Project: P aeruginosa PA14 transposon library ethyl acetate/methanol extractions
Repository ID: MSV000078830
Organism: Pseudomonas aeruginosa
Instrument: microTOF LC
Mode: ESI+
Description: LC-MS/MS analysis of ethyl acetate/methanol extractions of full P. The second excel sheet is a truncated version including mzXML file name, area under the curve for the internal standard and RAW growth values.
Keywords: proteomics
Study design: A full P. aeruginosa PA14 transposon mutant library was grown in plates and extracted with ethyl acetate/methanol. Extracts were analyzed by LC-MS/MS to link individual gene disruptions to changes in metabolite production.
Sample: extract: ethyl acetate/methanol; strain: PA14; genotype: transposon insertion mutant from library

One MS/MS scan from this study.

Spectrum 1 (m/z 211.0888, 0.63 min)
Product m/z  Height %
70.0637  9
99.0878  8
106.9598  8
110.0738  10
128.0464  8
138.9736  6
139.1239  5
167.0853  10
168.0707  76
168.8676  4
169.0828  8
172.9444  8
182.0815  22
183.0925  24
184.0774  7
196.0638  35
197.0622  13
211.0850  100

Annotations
1 (211.0888): Composition C13H11N2O+; not identified further.
Peak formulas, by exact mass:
  211.0850 C13H11N2O+ (precursor)
  184.0774 C12H10NO+ loss of HCN
  183.0925 C12H11N2+ loss of CO
